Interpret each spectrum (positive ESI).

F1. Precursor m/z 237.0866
118.064 : 19% (C8H8N+), 120.079 : 7% (C8H10N+)
130.064 : 10% (C9H8N+), 145.075 : 11% (C9H9N2+ (loss of C2H4O4))
146.059 : 38% (C9H8NO+ (loss of C2H5NO3)), 147.067 : 30%
148.075 : 69% (C9H10NO+ (loss of C2H3NO3)), 159.091 : 18% (C10H11N2+ (loss of CH2O4))
192.065 : 100% (C10H10NO3+ (loss of CH3NO)), 193.068 : 7%
Interpretation: Ion C11H13N2O4+, likely [M+H]+ of C11H12N2O4; structure open. It comes off at 0.5 min.

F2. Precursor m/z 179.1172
83.060 : 10% (C4H7N2+ (loss of C6H8O)), 109.075 : 6% (C6H9N2+ (loss of C4H6O))
120.068 : 9%, 133.075 : 76% (C8H9N2+ (loss of C2H6O))
134.079 : 5%, 146.083 : 19%
159.091 : 19%, 161.107 : 43% (C10H13N2+ (loss of H2O))
162.110 : 4%, 179.117 : 100% (precursor)
Interpretation: Ion formula C10H15N2O+; adduct and structure open. It comes off at 0.5 min.

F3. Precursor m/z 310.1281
120.080 : 100% (C8H10N+), 123.042 : 21% (C7H7O2+)
132.080 : 56% (C9H10N+), 136.075 : 50% (C8H10NO+)
149.106 : 21%, 161.068 : 20%
165.054 : 28% (C9H9O3+), 246.112 : 27% (C14H16NO3+ (loss of CH2O2 + H2O))
264.122 : 50% (C14H18NO4+ (loss of CH2O2)), 292.117 : 22% (C15H18NO5+ (loss of H2O))
Interpretation: Ion formula C15H20NO6+; adduct and structure open. Class: Carboxylic acids and derivatives. It comes off at 0.5 min.
Ranked candidates for C15H21NO7 [M+H-H2O]+: O=CC(NC(Cc1ccccc1)C(=O)O)C(O)C(O)C(O)CO: 27%; none of these: 73%

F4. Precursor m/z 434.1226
76.022 : 18% (C2H6NS+), 116.015 : 23% (C4H6NOS+)
127.038 : 94% (C6H7O3+), 130.048 : 28% (C5H8NO3+)
142.031 : 20% (C6H8NOS+), 144.011 : 27% (C5H6NO2S+)
162.021 : 100% (C5H8NO3S+), 179.048 : 94%
184.042 : 17%, 233.058 : 51%
Interpretation: Ion C16H24N3O9S+, likely [M+H]+ of C16H23N3O9S; structure open. Class: Carboxylic acids and derivatives. It comes off at 0.6 min.

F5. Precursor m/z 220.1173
70.029 : 22% (C3H4NO+), 90.055 : 23% (C3H8NO2+)
95.048 : 25% (C6H7O+), 96.081 : 15% (C6H10N+)
98.023 : 32% (C4H4NO2+), 124.075 : 100% (C7H10NO+ (loss of C2H8O4))
133.075 : 25%, 142.086 : 19% (C7H12NO2+ (loss of C2H6O3))
184.095 : 14% (C9H14NO3+ (loss of 2 H2O)), 202.105 : 21% (C9H16NO4+ (loss of H2O))
Interpretation: pantothenic acid, CC(C)(CO)C(O)C(=O)NCCC(=O)O; C9H17NO5, [M+H]+. No standard was run. Class: Organooxygen compounds. It comes off at 0.6 min.
Ranked candidates for C9H17NO5 [M+H]+: pantothenic acid, CC(C)(CO)C(O)C(=O)NCCC(=O)O: 91%; none of these: 9%

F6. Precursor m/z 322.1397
146.070 : 11% (C8H8N3+), 215.104 : 18% (C14H15O2+)
216.112 : 43% (C12H14N3O+), 232.107 : 66% (C12H14N3O2+ (loss of C3H6O3))
244.107 : 85% (C13H14N3O2+ (loss of C2H6O3)), 258.123 : 20% (C14H16N3O2+ (loss of CH2O2 + H2O))
262.118 : 100% (C13H16N3O3+ (loss of C2H4O2)), 263.121 : 12%
286.118 : 23% (C15H16N3O3+ (loss of 2 H2O)), 304.129 : 21% (C15H18N3O4+ (loss of H2O))
Interpretation: Ion C15H20N3O5+, likely [M+H]+ of C15H19N3O5; structure open. It comes off at 0.6 min.

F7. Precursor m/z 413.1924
145.029 : 4% (C9H5O2+), 148.111 : 29% (C10H14N+)
150.090 : 6% (C9H12NO+), 163.038 : 100% (C9H7O3+)
164.042 : 12%, 167.117 : 6% (C9H15N2O+)
176.107 : 5% (C11H14NO+), 198.111 : 6% (C10H16NO3+)
234.112 : 7% (C13H16NO3+), 329.149 : 18% (C18H21N2O4+ (loss of CH8O4))
Interpretation: Ion C19H29N2O8+, likely [M+H]+ of C19H28N2O8; structure open. Class: Cinnamic acids and derivatives. It comes off at 0.8 min.
Ranked candidates for C19H28N2O8 [M+H]+: O=C(C=Cc1ccc(O)c(O)c1)NCCCCNCC(=O)C(O)C(O)C(O)CO (in silico): 18%; none of these: 82%

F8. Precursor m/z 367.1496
130.064 : 28% (C9H8N+), 132.080 : 16% (C9H10N+)
144.080 : 43% (C10H10N+), 146.058 : 81% (C9H8NO+)
156.080 : 32% (C11H10N+), 183.091 : 19% (C12H11N2+)
188.070 : 100% (C11H10NO2+), 218.064 : 15% (C8H12NO6+)
229.097 : 36% (C13H13N2O2+), 332.112 : 24% (C17H18NO6+ (loss of H2O + NH3))
Interpretation: Tentative: 1-beta-D-Glucopyranosyl-L-tryptophan (C17H22N2O7, [M+H]+), NC(Cc1cn(C2OC(CO)C(O)C(O)C2O)c2ccccc12)C(=O)O, or a close isomer. Class: Nucleoside and nucleotide analogues. It comes off at 0.8 min.

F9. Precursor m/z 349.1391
118.064 : 17% (C8H8N+), 130.064 : 34% (C9H8N+)
144.080 : 54% (C10H10N+), 146.059 : 100% (C9H8NO+)
156.079 : 40% (C11H10N+), 168.081 : 16% (C12H10N+)
170.059 : 22% (C11H8NO+), 188.070 : 87% (C11H10NO2+)
229.095 : 22% (C13H13N2O2+), 332.113 : 18% (C17H18NO6+ (loss of NH3))
Interpretation: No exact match. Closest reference: 1-beta-D-Glucopyranosyl-L-tryptophan, NC(Cc1cn(C2OC(CO)C(O)C(O)C2O)c2ccccc12)C(=O)O ([M+H]+ 367.1500), shifted by -18.0106 (-H2O). (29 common, 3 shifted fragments) That gives C17H21N2O6+. Likely change: water lost: an anhydro form, or an in-source dehydration ion of the same compound. The formula is firmer than the structure. It comes off at 0.8 min.

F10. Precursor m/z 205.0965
115.054 : 20% (C9H7+ (loss of C2H6N2O2)), 118.064 : 100% (C8H8N+ (loss of C3H5NO2))
130.064 : 20% (C9H8N+ indolylmethyl (quinolinium)), 132.080 : 33% (C9H10N+ (loss of C2H3NO2))
142.064 : 27% (C10H8N+ (loss of CH5NO2)), 143.072 : 55%
144.079 : 47% (C10H10N+ (loss of CH3NO2)), 146.059 : 92% (C9H8NO+ (loss of C2H5NO))
159.091 : 16% (C10H11N2+ tryptophan immonium), 170.059 : 19% (C11H8NO+ (loss of H2O + NH3))
Interpretation: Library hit: Tryptophan; C11H12N2O2; [M+H]+; NC(Cc1c[nH]c2ccccc12)C(=O)O. (Indoles and derivatives). It comes off at 0.9 min.

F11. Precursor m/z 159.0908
115.054 : 64% (C9H7+ (loss of CH4N2)), 116.051 : 19%
117.056 : 85%, 130.064 : 100% (C9H8N+ (loss of CH3N))
131.070 : 15%, 132.080 : 61% (C9H10N+ (loss of HCN))
140.046 : 14%, 142.065 : 31% (C10H8N+ (loss of NH3))
143.071 : 16%, 159.091 : 16% (precursor)
Interpretation: Ion C10H11N2+, likely [M+H]+ of C10H10N2; structure open. Class: Indoles and derivatives. It comes off at 0.9 min.
Ranked candidates for C10H10N2 [M+H]+: 1,2,3,4-tetrahydropyrrolo[2,3-b]indole, c1ccc2c3c([nH]c2c1)NCC3: 39%; 3-(aziridin-2-yl)-1H-indole, c1ccc2c(C3CN3)c[nH]c2c1: 10%; 2-(1H-indol-3-yl)ethanimine, N=CCc1c[nH]c2ccccc12: 6%; none of these: 45%

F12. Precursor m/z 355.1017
117.033 : 5% (C8H5O+), 135.043 : 16% (C8H7O2+)
145.027 : 12% (C9H5O2+), 163.038 : 100% (C9H7O3+)
164.042 : 8%
Interpretation: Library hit: Chlorogenic Acid; C16H18O9; [M+H]+; O=C(C=Cc1ccc(O)c(O)c1)OC1CC(O)(C(=O)O)CC(O)C1O. The spectrum does not separate it from Cryptochlorogenic acid (O=C(C=Cc1ccc(O)c(O)c1)OC1C(O)CC(O)(C(=O)O)CC1O). Compound class: Organic oxygen compounds / Organooxygen compounds. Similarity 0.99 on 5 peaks. It comes off at 0.9 min.

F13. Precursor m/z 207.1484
72.081 : 13% (C4H10N+), 91.054 : 100% (C7H7+)
92.056 : 7%, 118.064 : 21% (C8H8N+ (loss of C4H11NO))
132.080 : 7% (C9H10N+ (loss of C3H9NO)), 136.073 : 7% (C8H10NO+ (loss of C4H9N))
144.079 : 11% (C10H10N+ (loss of C2H9NO)), 147.091 : 15% (C9H11N2+ (loss of C3H8O))
149.105 : 9% (C9H13N2+ (loss of C3H6O)), 190.122 : 42% (C12H16NO+ (loss of NH3))
Interpretation: Ion C12H19N2O+, likely [M+H]+ of C12H18N2O; structure open. Class: Benzene and substituted derivatives. It comes off at 1.1 min.
Ranked candidates for C12H18N2O [M+H]+: N-(4-aminobutyl)-2-phenylacetamide, NCCCCNC(=O)Cc1ccccc1 (in silico): 21%; none of these: 79%

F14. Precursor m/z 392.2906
100.111 : 27% (C6H14N+), 117.032 : 4% (C8H5O+)
126.127 : 5% (C8H16N+), 145.028 : 32% (C9H5O2+)
146.030 : 4%, 149.060 : 4%
177.054 : 100% (C10H9O3+), 178.058 : 8%
216.240 : 4%, 392.291 : 21% (precursor)
Interpretation: Ion C22H38N3O3+, likely [M+H]+ of C22H37N3O3; structure open. It comes off at 1.2 min.
Ranked candidates for C22H37N3O3 [M+H]+: COc1cc(C=CC(=O)N(CCCCN(C)C)CCCCN(C)C)ccc1O (in silico): 21%; none of these: 79%

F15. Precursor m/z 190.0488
89.037 : 7% (C7H5+), 115.053 : 2%
116.048 : 29% (C8H6N+ (loss of C2H2O3)), 117.055 : 2%
118.063 : 2%, 134.058 : 2% (C8H8NO+ (loss of C2O2))
144.043 : 34% (C9H6NO+ (loss of CH2O2)), 145.048 : 2%
162.054 : 100% (C9H8NO2+ (loss of CO)), 163.059 : 7%
Interpretation: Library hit: Kynurenic acid; C10H7NO3; [M+H]+; O=C(O)c1cc(=O)c2ccccc2[nH]1. The spectrum does not separate it from 1-oxo-1,2-dihydroisoquinoline-3-carboxylic acid (O=C(O)c1cc2ccccc2c(=O)[nH]1). Belongs to Organoheterocyclic compounds / Quinolines and derivatives. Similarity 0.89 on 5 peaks. It comes off at 1.3 min.

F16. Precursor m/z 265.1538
123.091 : 3% (C7H11N2+), 151.085 : 3% (C8H11N2O+)
173.107 : 4% (C11H13N2+ (loss of C3H8O3)), 201.101 : 11% (C12H13N2O+ (loss of C2H8O2))
201.137 : 6% (C13H17N2+ (loss of CH2O2 + H2O)), 219.113 : 19% (C12H15N2O2+ (loss of C2H6O))
229.132 : 17% (C14H17N2O+ (loss of 2 H2O)), 247.142 : 15% (C14H19N2O2+ (loss of H2O))
249.160 : 4%, 265.154 : 100% (precursor)
Interpretation: Ion C14H21N2O3+, likely [M+H]+ of C14H20N2O3; structure open. It comes off at 1.3 min.

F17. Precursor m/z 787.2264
317.064 : 100% (C16H13O7+), 318.067 : 18%
319.068 : 3%, 479.119 : 12%
480.125 : 3%, 625.174 : 13% (C28H33O16+)
626.176 : 4%, 787.227 : 7% (precursor)
Interpretation: Ion formula C34H43O21+; adduct and structure open. Class: Flavonoids. It comes off at 1.4 min.
Ranked candidates: COc1cc(-c2oc3cc(OC4OC(COC5OC(C)C(O)C(O)C5O)C(O)C(O)C4O)cc(O)c3c(=O)c2OC2OC(CO)C(O)C(O)C2O)ccc1O as [M+H]+: 12%; COc1cc(-c2oc3cc(OC4OC(CO)C(O)C(O)C4O)cc(O)c3c(=O)c2OC2OC(COC3OC(C)C(O)C(O)C3O)C(O)C(O)C2O)ccc1O as [M+H]+: 8%; COc1ccc(-c2oc3cc(OC4OC(CO)C(O)C(O)C4O)cc(O)c3c(=O)c2OC2OC(COC3OC(C)C(O)C(O)C3O)C(O)C(O)C2O)cc1O as [M+H]+: 7%; COc1cc(-c2[o+]c3cc(O)cc(OC4OC(CO)C(O)C(O)C4O)c3cc2OC2OC(COC3OC(C)C(O)C(O)C3O)C(O)C(O)C2O)cc(O)c1O as [M]+: 7%; none of these: 66%

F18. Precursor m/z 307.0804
139.038 : 100% (C7H7O3+), 144.079 : 15%
149.023 : 30% (C8H5O3+), 153.054 : 15% (C8H9O3+)
167.032 : 48% (C8H7O4+), 168.038 : 12%
195.061 : 14%, 223.058 : 33% (C11H11O5+ (loss of C4H4O2))
229.051 : 14%, 261.077 : 22%
Interpretation: Ion C15H15O7+, likely [M+H]+ of C15H14O7; structure open. It comes off at 1.5 min.
Ranked candidates for C15H14O7 [M+H]+: COC(=O)c1cc(CC(=O)c2c(O)cc(O)cc2O)c(C)o1: 7%; Epigallocatechin, Oc1cc(O)c2c(c1)OC(c1cc(O)c(O)c(O)c1)C(O)C2: 5%; none of these: 88%

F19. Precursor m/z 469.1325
139.037 : 100% (C7H7O3+), 144.080 : 76%
149.023 : 13% (C8H5O3+), 153.054 : 18% (C8H9O3+)
167.033 : 52% (C8H7O4+), 217.096 : 39%
223.059 : 51% (C11H11O5+), 289.070 : 16% (C15H13O6+)
307.080 : 94% (C15H15O7+), 308.085 : 13%
Interpretation: Ion C21H25O12+, likely [M+H]+ of C21H24O12; structure open. It comes off at 1.5 min.

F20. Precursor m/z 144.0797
91.053 : 10% (C7H7+ (loss of C3H3N)), 103.053 : 16% (C8H7+ (loss of C2H3N))
115.053 : 43% (C9H7+ (loss of CH3N)), 116.059 : 11%
117.058 : 15%, 127.052 : 11% (C10H7+ (loss of NH3))
128.049 : 16% (C9H6N+ (loss of CH4)), 129.052 : 6%
142.063 : 14%, 144.079 : 100% (precursor)
Interpretation: Ion formula C10H10N+; adduct and structure open. Class: Indoles and derivatives. It comes off at 1.6 min.

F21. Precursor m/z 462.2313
175.074 : 21% (C11H11O2+), 187.110 : 14% (C13H15O+)
201.124 : 17% (C14H17O+), 203.105 : 26% (C13H15O2+)
217.121 : 18% (C14H17O2+), 229.121 : 21% (C15H17O2+)
247.131 : 54% (C15H19O3+), 248.134 : 11%
265.141 : 100% (C15H21O4+), 266.145 : 11%
Interpretation: Ion C21H36NO10+, likely [M+NH4]+ of C21H32O10; structure open. Class: Prenol lipids. It comes off at 1.9 min.
Ranked candidates for C21H32O10 [M+NH4]+: dihydrophaseic acid 4-O-glucoside, CC(C=CC1(O)C2(C)COC1(C)CC(OC1OC(CO)C(O)C(O)C1O)C2)=CC(=O)O: 27%; CC1C2(OC3OC(CO)C(O)C(O)C3O)CC34CC(=O)OC3(CC(O)C4C)C1(C)CO2: 5%; none of these: 68%

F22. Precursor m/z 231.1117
130.065 : 18% (C9H8N+ indolylmethyl (quinolinium)), 143.071 : 52%
144.079 : 12% (C10H10N+ (loss of C3H5NO2)), 146.057 : 13%
154.064 : 14% (C11H8N+ (loss of C2H7NO2)), 156.079 : 18% (C11H10N+ (loss of C2H5NO2))
157.087 : 10%, 158.095 : 100% (C11H12N+ (loss of C2H3NO2))
159.096 : 10%, 168.080 : 44% (C12H10N+ (loss of CH5NO2))
Interpretation: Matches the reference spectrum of Tetrahydroharman-3-carboxylic acid. Formula C13H14N2O2, ion [M+H]+, structure CC1NC(C(=O)O)Cc2c1[nH]c1ccccc21. Belongs to Harmala alkaloids. It comes off at 1.9 min.

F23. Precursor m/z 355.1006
117.032 : 3% (C8H5O+), 135.043 : 13% (C8H7O2+)
145.028 : 11% (C9H5O2+), 163.038 : 100% (C9H7O3+)
164.042 : 7%
Interpretation: [M+H]+ of Chlorogenic Acid (C16H18O9); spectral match. C1(O)(C(=O)O)CC(O)C(O)C(OC(=O)C=Cc2ccc(O)c(O)c2)C1 Could also be Cryptochlorogenic acid (O=C(C=Cc1ccc(O)c(O)c1)OC1C(O)CC(O)(C(=O)O)CC1O). Belongs to Organic oxygen compounds / Organooxygen compounds. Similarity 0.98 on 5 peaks. It comes off at 2.0 min.

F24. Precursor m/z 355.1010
117.032 : 4% (C8H5O+), 135.043 : 15% (C8H7O2+)
145.027 : 13% (C9H5O2+), 163.038 : 100% (C9H7O3+)
164.041 : 8%
Interpretation: C16H18O9, seen as [M+H]+. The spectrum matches Chlorogenic Acid, O=C(C=Cc1ccc(O)c(O)c1)OC1CC(O)(C(=O)O)CC(O)C1O (MSI level 2). Could also be Cryptochlorogenic acid (O=C(C=Cc1ccc(O)c(O)c1)OC1C(O)CC(O)(C(=O)O)CC1O). Belongs to Organooxygen compounds. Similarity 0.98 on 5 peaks. It comes off at 2.0 min.

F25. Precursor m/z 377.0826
135.043 : 29% (C8H7O2+), 144.080 : 76%
145.028 : 20% (C9H5O2+), 163.037 : 100% (C9H7O3+)
164.041 : 32%, 172.061 : 12%
215.051 : 24%, 218.065 : 15%
273.027 : 17%, 377.083 : 78% (precursor)
Interpretation: [M+Na]+ of C16H18O9: Chlorogenic Acid, O=C(C=Cc1ccc(O)c(O)c1)OC1CC(O)(C(=O)O)CC(O)C1O, or an isomer much like it. It comes off at 2.0 min.
Ranked candidates for C16H18O9 [M+Na]+: Chlorogenic Acid, O=C(C=Cc1ccc(O)c(O)c1)OC1CC(O)(C(=O)O)CC(O)C1O: 40%; Cryptochlorogenic acid, O=C(C=Cc1ccc(O)c(O)c1)OC1C(O)CC(O)(C(=O)O)CC1O: 12%; 1-Caffeoylquinic acid, O=C(C=Cc1ccc(O)c(O)c1)OC1(C(=O)O)CC(O)C(O)C(O)C1: 6%; O=C(C=Cc1ccc(O)c(O)c1)OC1CC(O)CC(O)(C(=O)O)C1O: 6%; O=C(C=Cc1ccc(O)c(O)c1)OC1CC(O)C(C(=O)O)C(O)C1O: 6%; none of these: 30%

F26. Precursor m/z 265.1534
89.038 : 3% (C7H5+), 117.032 : 25% (C8H5O+)
123.043 : 7%, 134.035 : 3%
145.027 : 94% (C9H5O2+), 146.031 : 9%
149.059 : 26% (C9H9O2+), 177.053 : 100% (C10H9O3+ feruloyl acylium)
178.057 : 7%
Interpretation: Putatively Feruloylputrescine (C14H20N2O3, [M+H]+): COc1cc(C=CC(=O)NCCCCN)ccc1O. Compound class: Phenylpropanoids and polyketides > Cinnamic acids and derivatives. It comes off at 2.1 min.

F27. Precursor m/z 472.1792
72.082 : 6%, 116.069 : 4% (C5H10NO2+)
118.085 : 38% (C5H12NO2+), 145.024 : 5%
163.037 : 100% (C9H7O3+), 164.042 : 10%
469.215 : 3%
Interpretation: Ion formula C21H30NO11+; adduct and structure open. It comes off at 2.1 min.

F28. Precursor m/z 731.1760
163.038 : 54% (C9H7O3+), 164.041 : 12%
165.044 : 4%, 215.050 : 4%
359.072 : 3%, 377.082 : 100%
378.086 : 19%, 379.088 : 4%
429.069 : 4%, 585.109 : 3%
Interpretation: Ion formula C32H36NaO18+; adduct and structure open. Class: Organooxygen compounds. It comes off at 2.2 min.

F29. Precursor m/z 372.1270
117.032 : 4% (C8H5O+), 135.043 : 14% (C8H7O2+)
144.079 : 3%, 145.027 : 11% (C9H5O2+)
163.038 : 100% (C9H7O3+), 164.040 : 9%
218.993 : 2%, 237.005 : 5%
255.017 : 4%, 273.026 : 6%
Interpretation: Ion C16H22NO9+, likely [M+NH4]+ of C16H18O9; structure open. Class: Cinnamic acids and derivatives. It comes off at 2.2 min.

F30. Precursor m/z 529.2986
129.137 : 10% (C7H17N2+), 163.037 : 24% (C9H7O3+)
220.095 : 75% (C12H14NO3+), 222.111 : 100% (C12H16NO3+)
223.113 : 14%, 291.169 : 77%
292.172 : 16%, 293.183 : 86% (C16H25N2O3+)
294.187 : 19%, 529.299 : 34% (precursor)
Interpretation: Ion C28H41N4O6+, likely [M+H]+ of C28H40N4O6; structure open. Class: Phenols. It comes off at 2.4 min.

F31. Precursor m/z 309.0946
89.039 : 3%, 111.044 : 2%
117.032 : 10% (C8H5O+), 135.043 : 28% (C8H7O2+)
136.045 : 3%, 145.027 : 22% (C9H5O2+)
146.028 : 2%, 163.037 : 100% (C9H7O3+)
164.041 : 7%
Interpretation: Ion formula C15H17O7+; adduct and structure open. Class: Cinnamic acids and derivatives. It comes off at 2.6 min.

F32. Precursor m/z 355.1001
117.032 : 3% (C8H5O+), 135.042 : 15% (C8H7O2+)
145.027 : 18% (C9H5O2+), 163.037 : 100% (C9H7O3+)
164.040 : 8%
Interpretation: Neutral formula C16H18O9 ([M+H]+); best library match Chlorogenic Acid, SMILES OC1(C(=O)O)CC(O)C(O)C(OC(=O)C=Cc2ccc(O)c(O)c2)C1. The spectrum does not separate it from Cryptochlorogenic acid (O=C(C=Cc1ccc(O)c(O)c1)OC1C(O)CC(O)(C(=O)O)CC1O). Class: Organic oxygen compounds > Organooxygen compounds. It comes off at 2.6 min.

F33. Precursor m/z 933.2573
317.063 : 100% (C16H13O7+), 318.066 : 18%
319.069 : 3%, 479.115 : 15% (C22H23O12+)
480.119 : 4%, 771.206 : 16%
772.211 : 7%, 933.260 : 8% (precursor)
Interpretation: Putatively Petunidin-3-coumaroyl rutinoside-5-glucoside (C43H49O23, [M]+): COc1cc(-c2[o+]c3cc(O)cc(OC4OC(CO)C(O)C(O)C4O)c3cc2OC2OC(COC3OC(C)C(OC(=O)C=Cc4ccc(O)cc4)C(O)C3O)C(O)C(O)C2O)cc(O)c1O Isomers are not excluded. Compound class: Flavonoids. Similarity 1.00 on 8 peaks. It comes off at 3.0 min.

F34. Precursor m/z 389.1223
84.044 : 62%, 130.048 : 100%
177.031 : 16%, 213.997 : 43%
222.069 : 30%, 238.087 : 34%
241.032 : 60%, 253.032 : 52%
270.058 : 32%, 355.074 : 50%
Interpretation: Unassigned. It comes off at 3.0 min.

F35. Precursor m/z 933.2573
317.063 : 100% (C16H13O7+), 318.066 : 17%
319.068 : 3%, 479.115 : 15%
480.118 : 4%, 771.206 : 16%
772.211 : 6%, 933.256 : 8% (precursor)
Interpretation: Putatively Petunidin-3-coumaroyl rutinoside-5-glucoside (C43H49O23, [M]+): O(c1cc2c(OC3OC(CO)C(O)C(O)C3O)cc(O)cc2[o+]c1-c1cc(O)c(O)c(OC)c1)C1OC(COC2OC(C)C(OC(=O)C=Cc3ccc(O)cc3)C(O)C2O)C(O)C(O)C1O Isomers are not excluded. Class: Phenylpropanoids and polyketides / Flavonoids. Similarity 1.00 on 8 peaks. It comes off at 3.0 min.

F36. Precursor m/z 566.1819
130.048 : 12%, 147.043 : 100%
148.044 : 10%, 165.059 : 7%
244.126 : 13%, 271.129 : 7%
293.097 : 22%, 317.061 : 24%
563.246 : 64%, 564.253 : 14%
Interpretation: No confident match or formula. It comes off at 3.2 min.

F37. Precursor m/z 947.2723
293.098 : 5% (C15H17O6+), 301.067 : 4% (C16H13O6+)
317.062 : 9% (C16H13O7+), 331.078 : 100% (C17H15O7+)
332.081 : 18%, 493.129 : 16%
494.133 : 4%, 785.220 : 15% (C38H41O18+)
786.223 : 7%, 947.273 : 11% (precursor)
Interpretation: Level 3: related to the [M]+ ion of a known compound, COc1cc(-c2[o+]c3cccc(OC4OC(CO)C(O)C(O)C4O)c3cc2OC2OC(COC3OC(C)C(OC(=O)C=Cc4ccc(O)cc4)C(O)C3O)C(O)C(O)C2O)cc(O)c1O, with +CH2O (+30.0106 Da). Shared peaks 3, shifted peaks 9. Ion formula C44H51O23+. It comes off at 3.4 min.

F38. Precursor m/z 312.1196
117.031 : 24% (C8H5O+), 123.041 : 4%
145.026 : 100% (C9H5O2+), 146.031 : 7%
149.058 : 20% (C9H9O2+), 177.052 : 96% (C10H9O3+)
178.056 : 11%
Interpretation: Ion formula C18H18NO4+; adduct and structure open. It comes off at 3.4 min.

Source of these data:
Source: Solanum tuberosum
MS platform: maXis
Preparation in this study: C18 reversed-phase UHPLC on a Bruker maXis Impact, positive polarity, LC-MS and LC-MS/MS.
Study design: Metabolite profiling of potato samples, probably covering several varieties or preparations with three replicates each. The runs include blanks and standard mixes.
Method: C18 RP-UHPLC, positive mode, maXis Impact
Study: Food potato 2018
